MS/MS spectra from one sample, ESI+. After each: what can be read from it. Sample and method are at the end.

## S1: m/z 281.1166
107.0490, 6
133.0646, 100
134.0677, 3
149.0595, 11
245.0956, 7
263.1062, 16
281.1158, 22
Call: The ion is C18H17O3+. tR 3.6 min.
Candidates for C18H18O4 [M+H-H2O]+, with the chance of each: 0.30 Enterolactone, O=C1OCC(Cc2cccc(O)c2)C1Cc1cccc(O)c1 | 0.70 none of these
Annotated peaks: 107.0490 C7H7O+ (loss of C11H10O2) | 133.0646 C9H9O+ (loss of C9H8O2) | 149.0595 C9H9O2+ (loss of C9H8O) | 245.0956 C18H13O+ (loss of 2 H2O) | 263.1062 C18H15O2+ (loss of H2O) | 281.1158 C18H17O3+ (precursor)

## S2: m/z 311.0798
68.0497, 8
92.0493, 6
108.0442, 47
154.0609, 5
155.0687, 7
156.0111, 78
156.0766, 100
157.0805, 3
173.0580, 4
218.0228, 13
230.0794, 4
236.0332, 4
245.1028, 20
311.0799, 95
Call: C12H14N4O4S, seen as [M+H]+. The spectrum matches Sulfadimethoxine, c1cc(N)ccc1S(=O)(=O)Nc1cc(OC)nc(OC)n1 (MSI level 2). Could also be Sulfadoxine (COc1ncnc(NS(=O)(=O)c2ccc(N)cc2)c1OC). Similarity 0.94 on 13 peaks. tR 3.6 min.
Annotated peaks: 92.0493 C6H6N+ | 108.0442 C6H6NO+ | 154.0609 C6H8N3O2+ (loss of C6H7NO2S) | 156.0111 C6H6NO2S+ (loss of C6H9N3O2) | 156.0766 C6H10N3O2+ (loss of C6H5NO2S) | 218.0228 C6H8N3O4S+ (loss of C6H7N) | 245.1028 C12H13N4O2+ (loss of H2O2S) | 311.0799 C12H15N4O4S+ (precursor)

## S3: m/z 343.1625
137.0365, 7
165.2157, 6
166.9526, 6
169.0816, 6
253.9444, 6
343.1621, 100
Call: Unknown. tR 3.7 min.

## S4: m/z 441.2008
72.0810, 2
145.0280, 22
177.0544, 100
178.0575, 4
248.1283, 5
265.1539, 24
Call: Tentative: Diferuloyl putrescine (C24H28N2O6, [M+H]+), COc1cc(C=CC(=O)NCCCCNC(=O)C=Cc2ccc(O)c(OC)c2)ccc1O, or a close isomer. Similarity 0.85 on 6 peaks. tR 3.8 min.
Annotated peaks: 145.0280 C9H5O2+ | 177.0544 C10H9O3+ | 248.1283 C14H18NO3+ (loss of C10H11NO3) | 265.1539 C14H21N2O3+ (loss of C10H8O3)

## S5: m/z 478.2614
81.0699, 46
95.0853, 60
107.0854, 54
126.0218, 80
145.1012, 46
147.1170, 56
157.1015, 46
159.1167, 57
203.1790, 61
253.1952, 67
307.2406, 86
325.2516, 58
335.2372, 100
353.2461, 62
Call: The ion is C26H40NO5S+. tR 3.8 min.
Annotated peaks: 81.0699 C6H9+ | 95.0853 C7H11+ | 107.0854 C8H11+ | 126.0218 C2H8NO3S+ | 145.1012 C11H13+ | 147.1170 C11H15+ | 157.1015 C12H13+ | 159.1167 C12H15+ | 203.1790 C15H23+ | 253.1952 C19H25+ | 307.2406 C23H31+ (loss of C3H9NO5S) | 325.2516 C23H33O+ (loss of C3H7NO4S) | 335.2372 C24H31O+ (loss of C2H9NO4S) | 353.2461 C24H33O2+ (loss of C2H7NO3S)

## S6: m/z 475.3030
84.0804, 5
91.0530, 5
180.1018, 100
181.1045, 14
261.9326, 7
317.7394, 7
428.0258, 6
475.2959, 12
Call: Unassigned. tR 3.8 min.

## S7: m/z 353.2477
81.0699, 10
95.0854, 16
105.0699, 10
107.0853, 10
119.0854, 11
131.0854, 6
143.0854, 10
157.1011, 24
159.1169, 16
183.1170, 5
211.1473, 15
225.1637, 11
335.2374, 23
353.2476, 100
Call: The ion is C24H33O2+. Likely class: Steroids and steroid derivatives. tR 3.9 min.
Annotated peaks: 81.0699 C6H9+ | 95.0854 C7H11+ | 105.0699 C8H9+ | 107.0853 C8H11+ | 119.0854 C9H11+ | 131.0854 C10H11+ | 143.0854 C11H11+ | 157.1011 C12H13+ (loss of C12H20O2) | 159.1169 C12H15+ (loss of C12H18O2) | 183.1170 C14H15+ (loss of C10H18O2) | 211.1473 C16H19+ (loss of C8H14O2) | 225.1637 C17H21+ (loss of C7H12O2) | 335.2374 C24H31O+ (loss of H2O) | 353.2476 C24H33O2+ (precursor)

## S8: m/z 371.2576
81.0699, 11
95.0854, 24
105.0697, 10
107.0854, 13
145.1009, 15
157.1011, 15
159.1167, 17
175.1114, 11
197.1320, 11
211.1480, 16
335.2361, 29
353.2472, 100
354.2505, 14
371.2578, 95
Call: The ion is C24H35O3+. Likely class: Steroids and steroid derivatives. tR 3.9 min.
Annotated peaks: 81.0699 C6H9+ | 95.0854 C7H11+ | 105.0697 C8H9+ | 107.0854 C8H11+ | 145.1009 C11H13+ | 157.1011 C12H13+ | 159.1167 C12H15+ | 175.1114 C12H15O+ (loss of C12H20O2) | 197.1320 C15H17+ (loss of C9H18O3) | 211.1480 C16H19+ (loss of C8H16O3) | 335.2361 C24H31O+ (loss of 2 H2O) | 353.2472 C24H33O2+ (loss of H2O) | 371.2578 C24H35O3+ (precursor)

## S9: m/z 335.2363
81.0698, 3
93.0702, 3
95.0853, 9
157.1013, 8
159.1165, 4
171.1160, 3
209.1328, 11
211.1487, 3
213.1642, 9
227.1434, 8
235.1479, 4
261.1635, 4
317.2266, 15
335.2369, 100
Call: The ion is C24H31O+. Possibly formed in the source. tR 3.9 min.
Annotated peaks: 81.0698 C6H9+ | 93.0702 C7H9+ | 95.0853 C7H11+ | 157.1013 C12H13+ (loss of C12H18O) | 159.1165 C12H15+ (loss of C12H16O) | 171.1160 C13H15+ (loss of C11H16O) | 209.1328 C16H17+ (loss of C8H14O) | 211.1487 C16H19+ (loss of C8H12O) | 213.1642 C16H21+ (loss of C8H10O) | 227.1434 C16H19O+ (loss of C8H12) | 235.1479 C18H19+ (loss of C6H12O) | 261.1635 C20H21+ (loss of C4H10O) | 317.2266 C24H29+ (loss of H2O) | 335.2369 C24H31O+ (precursor)

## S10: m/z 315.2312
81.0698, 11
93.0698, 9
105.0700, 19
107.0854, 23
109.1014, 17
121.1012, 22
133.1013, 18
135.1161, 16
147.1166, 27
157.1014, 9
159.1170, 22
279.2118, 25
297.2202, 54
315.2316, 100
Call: The ion is C21H31O2+. Likely class: Steroids and steroid derivatives. tR 4.0 min.
Candidates, with the chance of each: 0.30 Alfaxalone, CC(=O)C1CCC2C3CCC4CC(O)CCC4(C)C3C(=O)CC12C as [M+H-H2O]+ | 0.11 16-Dehydropregnenolone, CC(=O)C1=CCC2C3CC=C4CC(O)CCC4(C)C3CCC12C as [M+H]+ | 0.10 21-Hydroxypregnenolone, CC12CCC(O)CC1=CCC1C2CCC2(C)C(C(=O)CO)CCC12 as [M+H-H2O]+ | 0.06 CC12CC(=O)C3C(CCC4CC(O)CCC43C)C1CCC2=CCO as [M+H-H2O]+ | 0.06 3alpha,20alpha,21-Trihydroxy-5beta-pregnane-11-one, CC12CC(=O)C3C(CCC4CC(O)CCC43C)C1CCC2C(O)CO as [M+H-2H2O]+ | 0.37 none of these
Annotated peaks: 81.0698 C6H9+ | 93.0698 C7H9+ | 105.0700 C8H9+ | 107.0854 C8H11+ | 109.1014 C8H13+ | 121.1012 C9H13+ (loss of C12H18O2) | 133.1013 C10H13+ (loss of C11H18O2) | 135.1161 C10H15+ (loss of C11H16O2) | 147.1166 C11H15+ (loss of C10H16O2) | 157.1014 C12H13+ (loss of C9H18O2) | 159.1170 C12H15+ (loss of C9H16O2) | 297.2202 C21H29O+ (loss of H2O) | 315.2316 C21H31O2+ (precursor)

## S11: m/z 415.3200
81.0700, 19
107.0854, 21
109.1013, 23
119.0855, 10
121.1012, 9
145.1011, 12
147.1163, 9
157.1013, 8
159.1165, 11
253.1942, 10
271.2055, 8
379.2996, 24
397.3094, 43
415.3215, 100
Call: The ion is C27H43O3+. Likely class: Steroids and steroid derivatives. tR 4.0 min.
Annotated peaks: 81.0700 C6H9+ | 107.0854 C8H11+ | 109.1013 C8H13+ | 119.0855 C9H11+ | 121.1012 C9H13+ | 145.1011 C11H13+ | 147.1163 C11H15+ | 157.1013 C12H13+ | 159.1165 C12H15+ | 253.1942 C19H25+ (loss of C8H18O3) | 271.2055 C19H27O+ (loss of C8H16O2) | 379.2996 C27H39O+ (loss of 2 H2O) | 397.3094 C27H41O2+ (loss of H2O) | 415.3215 C27H43O3+ (precursor)

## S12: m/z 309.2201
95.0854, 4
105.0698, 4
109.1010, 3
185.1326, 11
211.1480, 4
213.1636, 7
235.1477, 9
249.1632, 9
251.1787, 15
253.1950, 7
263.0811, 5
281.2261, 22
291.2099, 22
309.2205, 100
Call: The ion is C22H29O+. tR 4.0 min.
Annotated peaks: 95.0854 C7H11+ | 105.0698 C8H9+ | 109.1010 C8H13+ | 185.1326 C14H17+ (loss of C8H12O) | 211.1480 C16H19+ (loss of C6H10O) | 213.1636 C16H21+ (loss of C6H8O) | 235.1477 C18H19+ (loss of C4H10O) | 249.1632 C19H21+ (loss of C3H8O) | 251.1787 C19H23+ (loss of C3H6O) | 253.1950 C19H25+ (loss of C3H4O) | 281.2261 C21H29+ (loss of CO) | 291.2099 C22H27+ (loss of H2O) | 309.2205 C22H29O+ (precursor)

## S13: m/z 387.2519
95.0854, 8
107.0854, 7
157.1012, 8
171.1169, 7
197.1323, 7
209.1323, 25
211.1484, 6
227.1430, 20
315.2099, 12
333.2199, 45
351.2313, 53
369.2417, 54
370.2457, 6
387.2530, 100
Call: Level 3: related to the [M+H-2H2O]+ ion of 3alpha,6beta,7beta,12alpha-Tetrahydroxy-5beta-cholan-24-oic Acid, CC(CCC(=O)O)C1CCC2C3C(O)C(O)C4CC(O)CCC4(C)C3CC(O)C12C, with -H2 (-2.0157 Da). That gives C24H35O4+. The formula is firmer than the structure. tR 4.0 min.
Annotated peaks: 95.0854 C7H11+ | 107.0854 C8H11+ | 157.1012 C12H13+ | 171.1169 C13H15+ | 197.1323 C15H17+ (loss of C9H18O4) | 209.1323 C16H17+ (loss of C8H18O4) | 211.1484 C16H19+ (loss of C8H16O4) | 227.1430 C16H19O+ (loss of C8H16O3) | 315.2099 C24H27+ (loss of H8O4) | 333.2199 C24H29O+ (loss of 3 H2O) | 351.2313 C24H31O2+ (loss of 2 H2O) | 369.2417 C24H33O3+ (loss of H2O) | 387.2530 C24H35O4+ (precursor)

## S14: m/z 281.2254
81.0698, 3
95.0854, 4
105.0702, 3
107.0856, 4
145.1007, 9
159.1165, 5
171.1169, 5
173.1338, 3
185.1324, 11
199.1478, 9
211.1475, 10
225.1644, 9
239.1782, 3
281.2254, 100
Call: The ion is C21H29+. tR 4.0 min.
Annotated peaks: 81.0698 C6H9+ | 95.0854 C7H11+ (loss of C14H18) | 105.0702 C8H9+ (loss of C13H20) | 107.0856 C8H11+ (loss of C13H18) | 145.1007 C11H13+ (loss of C10H16) | 159.1165 C12H15+ (loss of C9H14) | 171.1169 C13H15+ (loss of C8H14) | 185.1324 C14H17+ (loss of C7H12) | 199.1478 C15H19+ (loss of C6H10) | 211.1475 C16H19+ (loss of C5H10) | 225.1644 C17H21+ (loss of C4H8) | 239.1782 C18H23+ (loss of C3H6) | 281.2254 C21H29+ (precursor)

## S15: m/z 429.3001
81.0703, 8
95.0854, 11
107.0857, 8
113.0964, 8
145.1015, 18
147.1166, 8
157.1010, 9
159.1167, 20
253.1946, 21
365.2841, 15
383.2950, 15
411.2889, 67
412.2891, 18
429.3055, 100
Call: Not annotated. tR 4.1 min.

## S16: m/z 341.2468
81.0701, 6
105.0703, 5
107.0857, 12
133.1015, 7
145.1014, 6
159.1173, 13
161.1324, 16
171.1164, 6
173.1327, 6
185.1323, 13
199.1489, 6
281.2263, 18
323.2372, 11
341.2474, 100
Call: The ion is C23H33O2+. Likely class: Steroids and steroid derivatives. tR 4.1 min.
Annotated peaks: 81.0701 C6H9+ | 105.0703 C8H9+ | 107.0857 C8H11+ | 133.1015 C10H13+ | 145.1014 C11H13+ (loss of C12H20O2) | 159.1173 C12H15+ (loss of C11H18O2) | 161.1324 C12H17+ (loss of C11H16O2) | 171.1164 C13H15+ (loss of C10H18O2) | 173.1327 C13H17+ (loss of C10H16O2) | 185.1323 C14H17+ (loss of C9H16O2) | 199.1489 C15H19+ (loss of C8H14O2) | 281.2263 C21H29+ (loss of C2H4O2) | 323.2372 C23H31O+ (loss of H2O) | 341.2474 C23H33O2+ (precursor)

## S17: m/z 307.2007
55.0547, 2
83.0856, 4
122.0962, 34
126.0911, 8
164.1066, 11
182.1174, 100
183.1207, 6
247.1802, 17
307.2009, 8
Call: Ion formula probably C17H27N2O3+. tR 4.1 min.
Annotated peaks: 83.0856 C6H11+ | 122.0962 C8H12N+ (loss of C9H15NO3) | 126.0911 C7H12NO+ (loss of C10H15NO2) | 164.1066 C10H14NO+ (loss of C7H13NO2) | 182.1174 C10H16NO2+ (loss of C7H11NO) | 247.1802 C15H23N2O+ (loss of C2H4O2) | 307.2009 C17H27N2O3+ (precursor)

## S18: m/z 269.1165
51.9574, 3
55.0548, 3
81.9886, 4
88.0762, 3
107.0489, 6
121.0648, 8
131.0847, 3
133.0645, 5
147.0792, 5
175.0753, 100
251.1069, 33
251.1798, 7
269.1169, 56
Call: The ion is C17H17O3+. tR 4.1 min.
Annotated peaks: 107.0489 C7H7O+ (loss of C10H10O2) | 121.0648 C8H9O+ (loss of C9H8O2) | 133.0645 C9H9O+ (loss of C8H8O2) | 175.0753 C11H11O2+ (loss of C6H6O) | 251.1069 C17H15O2+ (loss of H2O) | 269.1169 C17H17O3+ (precursor)

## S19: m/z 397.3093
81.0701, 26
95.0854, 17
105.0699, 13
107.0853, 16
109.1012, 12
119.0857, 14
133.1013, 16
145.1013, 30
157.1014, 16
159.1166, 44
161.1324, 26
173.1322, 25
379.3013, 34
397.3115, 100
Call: The ion is C27H41O2+. Likely class: Steroids and steroid derivatives. tR 4.1 min.
Annotated peaks: 81.0701 C6H9+ | 95.0854 C7H11+ | 105.0699 C8H9+ | 107.0853 C8H11+ | 109.1012 C8H13+ | 119.0857 C9H11+ | 133.1013 C10H13+ | 145.1013 C11H13+ | 157.1014 C12H13+ | 159.1166 C12H15+ | 161.1324 C12H17+ | 173.1322 C13H17+ | 397.3115 C27H41O2+ (precursor)

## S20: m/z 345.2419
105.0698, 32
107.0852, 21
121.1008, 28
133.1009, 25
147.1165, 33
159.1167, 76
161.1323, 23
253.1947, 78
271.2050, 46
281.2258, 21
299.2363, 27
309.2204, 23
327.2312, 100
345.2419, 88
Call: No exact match. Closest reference: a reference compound, CC1(C(=O)O)CCCC2(C)C1CCC13CC(CCC21)C1(CO)OC31 ([M+H-H2O]+ 317.2111), shifted by +28.0313 (+C2H4). Ion formula C22H33O3+. The link is tentative. tR 4.2 min.
Annotated peaks: 105.0698 C8H9+ | 107.0852 C8H11+ | 121.1008 C9H13+ | 133.1009 C10H13+ | 147.1165 C11H15+ (loss of C11H18O3) | 159.1167 C12H15+ (loss of C10H18O3) | 161.1323 C12H17+ (loss of C10H16O3) | 253.1947 C19H25+ (loss of C3H8O3) | 271.2050 C19H27O+ (loss of C3H6O2) | 281.2258 C21H29+ (loss of CH2O2 + H2O) | 299.2363 C21H31O+ (loss of CH2O2) | 309.2204 C22H29O+ (loss of 2 H2O) | 327.2312 C22H31O2+ (loss of H2O) | 345.2419 C22H33O3+ (precursor)

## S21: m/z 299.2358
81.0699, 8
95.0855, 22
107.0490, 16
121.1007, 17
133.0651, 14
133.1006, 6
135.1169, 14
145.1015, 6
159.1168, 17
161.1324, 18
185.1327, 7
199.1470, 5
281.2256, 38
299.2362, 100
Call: The ion is C21H31O+. Likely class: Steroids and steroid derivatives. tR 4.2 min.
Annotated peaks: 81.0699 C6H9+ | 95.0855 C7H11+ | 107.0490 C7H7O+ (loss of C14H24) | 121.1007 C9H13+ (loss of C12H18O) | 133.0651 C9H9O+ (loss of C12H22) | 133.1006 C10H13+ (loss of C11H18O) | 135.1169 C10H15+ (loss of C11H16O) | 145.1015 C11H13+ (loss of C10H18O) | 159.1168 C12H15+ (loss of C9H16O) | 161.1324 C12H17+ (loss of C9H14O) | 185.1327 C14H17+ (loss of C7H14O) | 199.1470 C15H19+ (loss of C6H12O) | 281.2256 C21H29+ (loss of H2O) | 299.2362 C21H31O+ (precursor)

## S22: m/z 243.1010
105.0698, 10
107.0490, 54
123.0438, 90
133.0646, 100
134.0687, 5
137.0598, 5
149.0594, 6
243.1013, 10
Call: Putatively Equol (C15H14O3, [M+H]+): c1cc(O)cc2c1CC(c1ccc(O)cc1)CO2 Isomers are not excluded. tR 4.2 min.
Annotated peaks: 105.0698 C8H9+ (loss of C7H6O3) | 107.0490 C7H7O+ hydroxybenzyl | 123.0438 C7H7O2+ (loss of C8H8O) | 133.0646 C9H9O+ (loss of C6H6O2) | 137.0598 C8H9O2+ (loss of C7H6O) | 149.0594 C9H9O2+ from *C1COc2cc(O)ccc2C1 | 243.1013 C15H15O3+ (precursor)

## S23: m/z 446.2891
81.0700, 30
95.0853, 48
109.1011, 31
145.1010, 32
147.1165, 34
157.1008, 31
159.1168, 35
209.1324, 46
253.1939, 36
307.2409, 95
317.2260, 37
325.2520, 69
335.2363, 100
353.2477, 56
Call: The ion is C26H40NO5+. Likely class: Steroids and steroid derivatives. tR 4.2 min.
Annotated peaks: 81.0700 C6H9+ | 95.0853 C7H11+ | 109.1011 C8H13+ | 145.1010 C11H13+ | 147.1165 C11H15+ | 157.1008 C12H13+ | 159.1168 C12H15+ | 209.1324 C16H17+ | 253.1939 C19H25+ (loss of C7H15NO5) | 307.2409 C23H31+ (loss of C3H9NO5) | 317.2260 C24H29+ (loss of C2H11NO5) | 325.2520 C23H33O+ (loss of C3H7NO4) | 335.2363 C24H31O+ (loss of C2H9NO4) | 353.2477 C24H33O2+ (loss of C2H7NO3)

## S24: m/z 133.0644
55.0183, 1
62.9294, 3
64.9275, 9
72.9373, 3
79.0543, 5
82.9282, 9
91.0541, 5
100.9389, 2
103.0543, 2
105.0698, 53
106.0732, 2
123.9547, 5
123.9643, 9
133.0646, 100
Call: The ion is C9H9O+. tR 4.3 min.
Candidates, with the chance of each: 0.05 indan-2-one, O=C1Cc2ccccc2C1 as [M+H]+ | 0.04 Phenylacetylcarbinol, CC(=O)C(O)c1ccccc1 as [M+H-H2O]+ | 0.04 1-[4-(hydroxymethyl)phenyl]ethanone, CC(=O)c1ccc(CO)cc1 as [M+H-H2O]+ | 0.87 none of these
Annotated peaks: 79.0543 C6H7+ (loss of C3H2O) | 91.0541 C7H7+ (loss of C2H2O) | 103.0543 C8H7+ (loss of CH2O) | 105.0698 C8H9+ (loss of CO) | 133.0646 C9H9O+ (precursor)

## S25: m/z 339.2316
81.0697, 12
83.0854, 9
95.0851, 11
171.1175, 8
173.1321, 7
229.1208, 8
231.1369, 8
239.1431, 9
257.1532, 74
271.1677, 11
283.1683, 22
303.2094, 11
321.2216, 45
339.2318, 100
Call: Ion formula probably C23H31O2+. tR 4.3 min.
Annotated peaks: 81.0697 C6H9+ | 83.0854 C6H11+ | 95.0851 C7H11+ | 171.1175 C13H15+ (loss of C10H16O2) | 173.1321 C13H17+ (loss of C10H14O2) | 231.1369 C15H19O2+ (loss of C8H12) | 239.1431 C17H19O+ (loss of C6H12O) | 257.1532 C17H21O2+ (loss of C6H10) | 271.1677 C18H23O2+ (loss of C5H8) | 283.1683 C19H23O2+ (loss of C4H8) | 303.2094 C23H27+ (loss of 2 H2O) | 321.2216 C23H29O+ (loss of H2O) | 339.2318 C23H31O2+ (precursor)

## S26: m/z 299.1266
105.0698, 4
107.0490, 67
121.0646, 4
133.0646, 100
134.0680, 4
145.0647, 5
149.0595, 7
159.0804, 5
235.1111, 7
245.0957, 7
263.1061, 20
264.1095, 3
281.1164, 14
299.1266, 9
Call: C18H18O4, seen as [M+H]+. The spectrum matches Enterolactone, O=C1OCC(Cc2cccc(O)c2)C1Cc1cccc(O)c1 (MSI level 2). Regioisomers cannot be ruled out by MS2. Belongs to Lignans, neolignans and related compounds / Furanoid lignans. tR 4.3 min.
Annotated peaks: 105.0698 C8H9+ (loss of C10H10O4) | 107.0490 C7H7O+ from *Cc1cccc(O)c1 | 121.0646 C8H9O+ (loss of C10H10O3) | 133.0646 C9H9O+ (loss of C9H10O3) | 145.0647 C10H9O+ (loss of C8H10O3) | 149.0595 C9H9O2+ (loss of C9H10O2) | 159.0804 C11H11O+ (loss of C7H8O3) | 235.1111 C17H15O+ (loss of CH2O2 + H2O) | 245.0957 C18H13O+ (loss of 3 H2O) | 263.1061 C18H15O2+ (loss of 2 H2O) | 281.1164 C18H17O3+ (loss of H2O) | 299.1266 C18H19O4+ (precursor)

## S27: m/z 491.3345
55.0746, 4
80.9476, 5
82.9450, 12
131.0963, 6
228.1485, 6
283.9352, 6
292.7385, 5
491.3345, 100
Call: No confident match or formula. tR 4.3 min.

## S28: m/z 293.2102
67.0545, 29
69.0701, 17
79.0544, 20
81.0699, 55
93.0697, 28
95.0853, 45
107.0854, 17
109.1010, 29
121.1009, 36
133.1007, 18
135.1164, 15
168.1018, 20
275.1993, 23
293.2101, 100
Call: The ion is C18H29O3+. Likely class: Fatty Acyls. tR 4.3 min.
Annotated peaks: 67.0545 C5H7+ | 69.0701 C5H9+ | 79.0544 C6H7+ | 81.0699 C6H9+ | 93.0697 C7H9+ | 95.0853 C7H11+ (loss of C11H18O3) | 107.0854 C8H11+ (loss of C10H18O3) | 109.1010 C8H13+ (loss of C10H16O3) | 121.1009 C9H13+ (loss of C9H16O3) | 133.1007 C10H13+ (loss of C8H16O3) | 135.1164 C10H15+ (loss of C8H14O3) | 275.1993 C18H27O2+ (loss of H2O) | 293.2101 C18H29O3+ (precursor)

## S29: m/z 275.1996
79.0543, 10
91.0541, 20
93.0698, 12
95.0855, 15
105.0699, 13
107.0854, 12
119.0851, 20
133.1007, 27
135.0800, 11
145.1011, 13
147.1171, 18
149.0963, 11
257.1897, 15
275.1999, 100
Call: The ion is C18H27O2+. Likely class: Fatty Acyls. tR 4.3 min.
Annotated peaks: 79.0543 C6H7+ (loss of C12H20O2) | 91.0541 C7H7+ (loss of C11H20O2) | 93.0698 C7H9+ (loss of C11H18O2) | 95.0855 C7H11+ (loss of C11H16O2) | 105.0699 C8H9+ (loss of C10H18O2) | 107.0854 C8H11+ (loss of C10H16O2) | 119.0851 C9H11+ (loss of C9H16O2) | 133.1007 C10H13+ (loss of C8H14O2) | 135.0800 C9H11O+ (loss of C9H16O) | 145.1011 C11H13+ (loss of C7H14O2) | 147.1171 C11H15+ (loss of C7H12O2) | 149.0963 C10H13O+ (loss of C8H14O) | 257.1897 C18H25O+ (loss of H2O) | 275.1999 C18H27O2+ (precursor)

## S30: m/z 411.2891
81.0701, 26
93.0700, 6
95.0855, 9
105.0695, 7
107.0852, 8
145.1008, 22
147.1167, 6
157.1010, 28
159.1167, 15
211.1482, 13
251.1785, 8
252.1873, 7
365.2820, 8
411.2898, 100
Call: The ion is C27H39O3+. Likely class: Steroids and steroid derivatives. tR 4.3 min.
Annotated peaks: 81.0701 C6H9+ | 93.0700 C7H9+ | 95.0855 C7H11+ | 105.0695 C8H9+ | 107.0852 C8H11+ | 145.1008 C11H13+ | 147.1167 C11H15+ | 157.1010 C12H13+ | 159.1167 C12H15+ | 211.1482 C16H19+ | 251.1785 C19H23+ (loss of C8H16O3) | 252.1873 C19H24+• | 365.2820 C26H37O+ (loss of CH2O2) | 411.2898 C27H39O3+ (precursor)

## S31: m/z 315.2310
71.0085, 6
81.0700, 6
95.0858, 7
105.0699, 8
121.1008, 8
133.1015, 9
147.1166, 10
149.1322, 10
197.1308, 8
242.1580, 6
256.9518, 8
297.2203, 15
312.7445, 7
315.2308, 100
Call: The ion is C21H31O2+. tR 4.3 min.
Annotated peaks: 81.0700 C6H9+ | 95.0858 C7H11+ | 105.0699 C8H9+ | 121.1008 C9H13+ (loss of C12H18O2) | 133.1015 C10H13+ (loss of C11H18O2) | 147.1166 C11H15+ (loss of C10H16O2) | 149.1322 C11H17+ (loss of C10H14O2) | 297.2203 C21H29O+ (loss of H2O) | 315.2308 C21H31O2+ (precursor)

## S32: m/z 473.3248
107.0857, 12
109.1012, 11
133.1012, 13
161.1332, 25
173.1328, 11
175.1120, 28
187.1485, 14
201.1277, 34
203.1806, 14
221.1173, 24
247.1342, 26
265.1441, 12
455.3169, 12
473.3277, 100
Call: The ion is C29H45O5+. Likely class: Prenol lipids. tR 4.4 min.
Annotated peaks: 107.0857 C8H11+ | 109.1012 C8H13+ | 133.1012 C10H13+ | 161.1332 C12H17+ | 173.1328 C13H17+ | 175.1120 C12H15O+ | 187.1485 C14H19+ | 201.1277 C14H17O+ | 221.1173 C13H17O3+ | 265.1441 C15H21O4+ | 455.3169 C29H43O4+ (loss of H2O) | 473.3277 C29H45O5+ (precursor)

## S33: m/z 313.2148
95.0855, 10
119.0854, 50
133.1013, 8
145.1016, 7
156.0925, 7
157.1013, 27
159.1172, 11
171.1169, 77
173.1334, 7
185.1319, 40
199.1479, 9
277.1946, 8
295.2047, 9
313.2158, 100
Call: Ion formula probably C21H29O2+. tR 4.4 min.
Annotated peaks: 95.0855 C7H11+ | 119.0854 C9H11+ (loss of C12H18O2) | 133.1013 C10H13+ (loss of C11H16O2) | 145.1016 C11H13+ (loss of C10H16O2) | 157.1013 C12H13+ (loss of C9H16O2) | 159.1172 C12H15+ (loss of C9H14O2) | 171.1169 C13H15+ (loss of C8H14O2) | 185.1319 C14H17+ (loss of C7H12O2) | 199.1479 C15H19+ (loss of C6H10O2) | 277.1946 C21H25+ (loss of 2 H2O) | 295.2047 C21H27O+ (loss of H2O) | 313.2158 C21H29O2+ (precursor)

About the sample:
Source: Rattus
Instrument: Q Exactive
Preparation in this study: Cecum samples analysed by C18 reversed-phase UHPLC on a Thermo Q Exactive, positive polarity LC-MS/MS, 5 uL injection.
Material: cecum
Method: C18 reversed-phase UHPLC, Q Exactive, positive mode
Data set: SEED - Rat Cecum
